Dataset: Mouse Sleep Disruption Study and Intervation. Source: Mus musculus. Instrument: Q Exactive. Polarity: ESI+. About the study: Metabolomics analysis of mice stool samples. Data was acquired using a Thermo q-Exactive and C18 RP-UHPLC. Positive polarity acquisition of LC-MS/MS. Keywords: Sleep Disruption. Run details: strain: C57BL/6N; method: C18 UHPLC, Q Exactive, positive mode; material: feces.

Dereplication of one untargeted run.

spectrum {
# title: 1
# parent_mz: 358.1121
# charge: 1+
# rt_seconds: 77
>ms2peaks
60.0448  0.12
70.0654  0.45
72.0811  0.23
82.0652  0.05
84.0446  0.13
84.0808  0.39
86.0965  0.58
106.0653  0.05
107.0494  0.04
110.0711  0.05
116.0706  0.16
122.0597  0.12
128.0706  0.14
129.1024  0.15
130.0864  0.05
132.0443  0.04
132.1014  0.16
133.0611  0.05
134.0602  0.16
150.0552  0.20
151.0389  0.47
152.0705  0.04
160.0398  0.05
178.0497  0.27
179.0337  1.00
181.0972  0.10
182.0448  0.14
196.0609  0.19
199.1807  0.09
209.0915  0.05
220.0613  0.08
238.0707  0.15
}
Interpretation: Composition C15H20NO9+; not identified further. Likely class: Carboxylic acids and derivatives.
Peaks: 238.0707 C11H12NO5+; 220.0613 C11H10NO4+; 196.0609 C9H10NO4+; 182.0448 C8H8NO4+; 179.0337 C9H7O4+; 178.0497 C9H8NO3+; 160.0398 C9H6NO2+; 152.0705 C8H10NO2+; 151.0389 C8H7O3+; 150.0552 C8H8NO2+; 134.0602 C8H8NO+; 132.1014 C6H14NO2+; 132.0443 C8H6NO+; 130.0864 C6H12NO2+; 128.0706 C6H10NO2+; 122.0597 C7H8NO+; 116.0706 C5H10NO2+; 107.0494 C7H7O+; 106.0653 C7H8N+; 86.0965 C5H12N+; 84.0808 C5H10N+; 84.0446 C4H6NO+; 82.0652 C5H8N+; 72.0811 C4H10N+; 70.0654 C4H8N+; 60.0448 C2H6NO+

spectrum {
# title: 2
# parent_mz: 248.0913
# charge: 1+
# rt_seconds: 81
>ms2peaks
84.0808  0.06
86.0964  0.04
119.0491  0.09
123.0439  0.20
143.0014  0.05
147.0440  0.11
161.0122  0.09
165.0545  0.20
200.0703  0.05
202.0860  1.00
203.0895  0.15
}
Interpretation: C13H14NO4+; most likely C13H13NO4 as [M+H]+. No structure assigned.
Candidates for C13H13NO4 [M+H]+, with the chance of each: 2-(but-2-ynoylamino)-3-(4-hydroxyphenyl)propanoic acid, CC#CC(=O)NC(Cc1ccc(O)cc1)C(=O)O: 0.30; other: 0.70
Peaks: 202.0860 C12H12NO2+ (loss of CH2O2); 200.0703 C12H10NO2+ (loss of CH4O2); 165.0545 C9H9O3+ (loss of C4H5NO); 147.0440 C9H7O2+; 123.0439 C7H7O2+; 119.0491 C8H7O+; 84.0808 C5H10N+

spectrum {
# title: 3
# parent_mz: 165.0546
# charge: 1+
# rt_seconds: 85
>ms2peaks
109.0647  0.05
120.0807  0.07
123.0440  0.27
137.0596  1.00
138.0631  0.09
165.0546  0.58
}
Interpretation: Composition C9H9O3+; not identified further.
Peaks: 165.0546 C9H9O3+ (precursor); 137.0596 C8H9O2+ (loss of CO); 123.0440 C7H7O2+ (loss of C2H2O); 109.0647 C7H9O+ (loss of C2O2)

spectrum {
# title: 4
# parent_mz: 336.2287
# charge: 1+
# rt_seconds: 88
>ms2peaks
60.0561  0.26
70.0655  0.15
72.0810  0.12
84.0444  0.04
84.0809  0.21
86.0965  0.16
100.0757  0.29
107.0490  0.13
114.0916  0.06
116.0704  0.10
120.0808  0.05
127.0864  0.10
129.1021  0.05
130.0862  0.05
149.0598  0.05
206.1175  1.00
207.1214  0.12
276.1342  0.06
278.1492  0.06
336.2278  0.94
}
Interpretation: C18H30N3O3+; most likely C18H29N3O3 as [M+H]+. No structure assigned. Likely class: Phenols.
Candidates for C18H29N3O3 [M+H]+, with the chance of each: CC(=O)NCCCCNCCCNC(=O)CCc1ccc(O)cc1 (in silico): 0.20; CC(=O)NCCCNCCCCNC(=O)CCc1ccc(O)cc1 (in silico): 0.03; other: 0.77
Peaks: 336.2278 C18H30N3O3+ (precursor); 278.1492 C14H20N3O3+ (loss of C4H10); 206.1175 C12H16NO2+; 149.0598 C9H9O2+; 130.0862 C6H12NO2+; 129.1021 C6H13N2O+; 127.0864 C6H11N2O+; 120.0808 C8H10N+; 116.0704 C5H10NO2+; 114.0916 C6H12NO+; 107.0490 C7H7O+; 100.0757 C5H10NO+; 86.0965 C5H12N+; 84.0809 C5H10N+; 84.0444 C4H6NO+; 72.0810 C4H10N+; 70.0655 C4H8N+

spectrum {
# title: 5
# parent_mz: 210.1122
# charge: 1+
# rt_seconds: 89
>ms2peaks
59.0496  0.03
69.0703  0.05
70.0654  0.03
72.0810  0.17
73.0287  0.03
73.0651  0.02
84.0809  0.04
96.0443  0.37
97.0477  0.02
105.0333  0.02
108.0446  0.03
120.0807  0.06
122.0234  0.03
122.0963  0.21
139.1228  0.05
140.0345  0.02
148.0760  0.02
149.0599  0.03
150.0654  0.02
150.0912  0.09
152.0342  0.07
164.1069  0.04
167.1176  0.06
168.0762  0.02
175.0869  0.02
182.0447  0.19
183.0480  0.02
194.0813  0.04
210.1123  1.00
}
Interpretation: Composition C11H16NO3+; not identified further.
Peaks: 210.1123 C11H16NO3+ (precursor); 194.0813 C10H12NO3+ (loss of CH4); 164.1069 C10H14NO+ (loss of CH2O2); 152.0342 C7H6NO3+ (loss of C4H10); 150.0912 C9H12NO+ (loss of C2H4O2); 149.0599 C9H9O2+ (loss of C2H7NO); 148.0760 C9H10NO+ (loss of C2H6O2); 140.0345 C6H6NO3+ (loss of C5H10); 122.0963 C8H12N+ (loss of C3H4O3); 122.0234 C6H4NO2+ (loss of C5H12O); 120.0807 C8H10N+ (loss of C3H6O3); 108.0446 C6H6NO+; 105.0333 C7H5O+; 96.0443 C5H6NO+; 84.0809 C5H10N+; 73.0651 C4H9O+; 73.0287 C3H5O2+; 72.0810 C4H10N+; 70.0654 C4H8N+; 69.0703 C5H9+; 59.0496 C3H7O+

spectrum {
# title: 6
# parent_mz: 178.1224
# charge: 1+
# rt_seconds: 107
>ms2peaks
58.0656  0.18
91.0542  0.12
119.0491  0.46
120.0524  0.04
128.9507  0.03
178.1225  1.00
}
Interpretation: Composition C11H16NO+; not identified further. Likely class: Benzene and substituted derivatives.
Candidates for C11H16NO [M]+, with the chance of each: (3-formylphenyl)methyl-trimethylazanium, C[N+](C)(C)Cc1cccc(C=O)c1: 0.34; (2-formylphenyl)methyl-trimethylazanium, C[N+](C)(C)Cc1ccccc1C=O: 0.27; trimethyl(phenacyl)azanium, C[N+](C)(C)CC(=O)c1ccccc1: 0.16; (4-formylphenyl)methyl-trimethylazanium, C[N+](C)(C)Cc1ccc(C=O)cc1: 0.04; other: 0.19
Peaks: 178.1225 C11H16NO+ (precursor); 119.0491 C8H7O+ (loss of C3H9N); 91.0542 C7H7+ (loss of C4H9NO); 58.0656 C3H8N+

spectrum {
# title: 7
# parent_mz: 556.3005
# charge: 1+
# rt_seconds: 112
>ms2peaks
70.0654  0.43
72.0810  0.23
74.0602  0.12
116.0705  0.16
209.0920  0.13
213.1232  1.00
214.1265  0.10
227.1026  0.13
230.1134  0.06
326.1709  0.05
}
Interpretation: C25H42N5O9+; most likely C25H41N5O9 as [M+H]+. No structure assigned. Likely class: Polypeptides.
Candidates for C25H41N5O9 [M+H]+, with the chance of each: CC(=O)NC(C(=O)NC(C(=O)NC(C(=O)N1CCCC1C(=O)N1CCCC1C(=O)O)C(C)C)C(C)O)C(C)O (in silico): 0.20; other: 0.80
Peaks: 326.1709 C15H24N3O5+; 230.1134 C9H16N3O4+; 227.1026 C10H15N2O4+; 213.1232 C10H17N2O3+; 209.0920 C10H13N2O3+; 116.0705 C5H10NO2+; 74.0602 C3H8NO+; 72.0810 C4H10N+; 70.0654 C4H8N+

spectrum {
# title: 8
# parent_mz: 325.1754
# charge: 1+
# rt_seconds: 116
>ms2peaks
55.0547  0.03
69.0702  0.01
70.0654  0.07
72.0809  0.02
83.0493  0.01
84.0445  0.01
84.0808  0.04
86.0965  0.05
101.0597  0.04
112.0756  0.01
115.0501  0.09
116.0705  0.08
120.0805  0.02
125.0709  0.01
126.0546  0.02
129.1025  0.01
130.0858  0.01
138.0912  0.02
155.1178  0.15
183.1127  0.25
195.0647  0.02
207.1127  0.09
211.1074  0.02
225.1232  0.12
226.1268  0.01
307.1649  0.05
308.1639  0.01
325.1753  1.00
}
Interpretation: Best ion formula, uncertain: C16H25N2O5+.
Peaks: 325.1753 C16H25N2O5+ (precursor); 307.1649 C16H23N2O4+ (loss of H2O); 225.1232 C11H17N2O3+; 211.1074 C10H15N2O3+; 207.1127 C11H15N2O2+; 195.0647 C10H11O4+; 183.1127 C9H15N2O2+; 155.1178 C8H15N2O+; 138.0912 C8H12NO+; 130.0858 C6H12NO2+; 129.1025 C6H13N2O+; 126.0546 C6H8NO2+; 125.0709 C6H9N2O+; 120.0805 C8H10N+; 116.0705 C5H10NO2+; 115.0501 C4H7N2O2+; 112.0756 C6H10NO+; 101.0597 C5H9O2+; 86.0965 C5H12N+; 84.0808 C5H10N+; 84.0445 C4H6NO+; 83.0493 C5H7O+; 72.0809 C4H10N+; 70.0654 C4H8N+; 69.0702 C5H9+; 55.0547 C4H7+

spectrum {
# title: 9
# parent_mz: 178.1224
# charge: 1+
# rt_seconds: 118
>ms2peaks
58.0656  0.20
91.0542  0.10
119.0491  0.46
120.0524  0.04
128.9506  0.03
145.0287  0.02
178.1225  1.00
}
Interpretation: Composition C11H16NO+; not identified further.
Candidates for C11H16NO [M]+, with the chance of each: (3-formylphenyl)methyl-trimethylazanium, C[N+](C)(C)Cc1cccc(C=O)c1: 0.34; (2-formylphenyl)methyl-trimethylazanium, C[N+](C)(C)Cc1ccccc1C=O: 0.27; trimethyl(phenacyl)azanium, C[N+](C)(C)CC(=O)c1ccccc1: 0.16; (4-formylphenyl)methyl-trimethylazanium, C[N+](C)(C)Cc1ccc(C=O)cc1: 0.04; other: 0.19
Peaks: 178.1225 C11H16NO+ (precursor); 119.0491 C8H7O+ (loss of C3H9N); 91.0542 C7H7+ (loss of C4H9NO); 58.0656 C3H8N+

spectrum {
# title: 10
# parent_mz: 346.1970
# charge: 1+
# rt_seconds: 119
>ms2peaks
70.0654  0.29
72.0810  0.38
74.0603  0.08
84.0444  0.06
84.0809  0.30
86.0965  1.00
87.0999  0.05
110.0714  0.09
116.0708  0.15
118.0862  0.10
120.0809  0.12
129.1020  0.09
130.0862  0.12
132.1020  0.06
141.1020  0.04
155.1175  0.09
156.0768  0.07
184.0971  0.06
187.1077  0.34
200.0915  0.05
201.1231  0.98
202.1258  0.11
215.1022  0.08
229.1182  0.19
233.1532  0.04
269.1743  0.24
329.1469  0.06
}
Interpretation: C15H28N3O6+; most likely C15H27N3O6 as [M+H]+. No structure assigned.
Candidates for C15H27N3O6 [M+H]+, with the chance of each: Leu-Asp-Val, CC(C)CC(N)C(=O)NC(CC(=O)O)C(=O)NC(C(=O)O)C(C)C: 0.14; Asp-Leu-Val, CC(C)CC(NC(=O)C(N)CC(=O)O)C(=O)NC(C(=O)O)C(C)C: 0.13; Asp-Ile-Val, CCC(C)C(NC(=O)C(N)CC(=O)O)C(=O)NC(C(=O)O)C(C)C: 0.08; Ile-Asp-Val, CCC(C)C(N)C(=O)NC(CC(=O)O)C(=O)NC(C(=O)O)C(C)C: 0.05; other: 0.60
Peaks: 229.1182 C10H17N2O4+; 215.1022 C9H15N2O4+; 201.1231 C9H17N2O3+; 200.0915 C9H14NO4+; 187.1077 C8H15N2O3+; 184.0971 C9H14NO3+; 156.0768 C6H10N3O2+; 155.1175 C8H15N2O+; 141.1020 C7H13N2O+; 132.1020 C6H14NO2+; 130.0862 C6H12NO2+; 129.1020 C6H13N2O+; 120.0809 C8H10N+; 118.0862 C5H12NO2+; 116.0708 C5H10NO2+; 110.0714 C5H8N3+; 86.0965 C5H12N+; 84.0809 C5H10N+; 84.0444 C4H6NO+; 74.0603 C3H8NO+; 72.0810 C4H10N+; 70.0654 C4H8N+

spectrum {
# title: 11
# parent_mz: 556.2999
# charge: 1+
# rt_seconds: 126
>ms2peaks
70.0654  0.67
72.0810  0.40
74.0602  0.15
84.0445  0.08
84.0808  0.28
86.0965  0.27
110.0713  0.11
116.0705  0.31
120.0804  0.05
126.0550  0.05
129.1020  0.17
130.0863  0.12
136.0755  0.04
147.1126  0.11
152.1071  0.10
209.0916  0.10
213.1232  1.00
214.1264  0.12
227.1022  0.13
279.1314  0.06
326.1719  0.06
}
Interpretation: C25H42N5O9+; most likely C25H41N5O9 as [M+H]+. No structure assigned.
Candidates for C25H41N5O9 [M+H]+, with the chance of each: CC(=O)NC(C(=O)NC(C(=O)NC(C(=O)N1CCCC1C(=O)N1CCCC1C(=O)O)C(C)C)C(C)O)C(C)O (in silico): 0.20; other: 0.80
Peaks: 326.1719 C15H24N3O5+; 227.1022 C10H15N2O4+; 213.1232 C10H17N2O3+; 209.0916 C10H13N2O3+; 152.1071 C9H14NO+; 147.1126 C6H15N2O2+; 136.0755 C8H10NO+; 130.0863 C6H12NO2+; 129.1020 C6H13N2O+; 126.0550 C6H8NO2+; 120.0804 C8H10N+; 116.0705 C5H10NO2+; 110.0713 C5H8N3+; 86.0965 C5H12N+; 84.0808 C5H10N+; 84.0445 C4H6NO+; 74.0602 C3H8NO+; 72.0810 C4H10N+; 70.0654 C4H8N+

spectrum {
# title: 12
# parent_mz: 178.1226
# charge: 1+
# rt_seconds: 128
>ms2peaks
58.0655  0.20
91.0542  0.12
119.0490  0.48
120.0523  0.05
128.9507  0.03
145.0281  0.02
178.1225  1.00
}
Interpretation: Composition C11H16NO+; not identified further.
Candidates for C11H16NO [M]+, with the chance of each: (3-formylphenyl)methyl-trimethylazanium, C[N+](C)(C)Cc1cccc(C=O)c1: 0.34; (2-formylphenyl)methyl-trimethylazanium, C[N+](C)(C)Cc1ccccc1C=O: 0.27; trimethyl(phenacyl)azanium, C[N+](C)(C)CC(=O)c1ccccc1: 0.16; (4-formylphenyl)methyl-trimethylazanium, C[N+](C)(C)Cc1ccc(C=O)cc1: 0.04; other: 0.19
Peaks: 178.1225 C11H16NO+ (precursor); 119.0490 C8H7O+ (loss of C3H9N); 91.0542 C7H7+ (loss of C4H9NO); 58.0655 C3H8N+
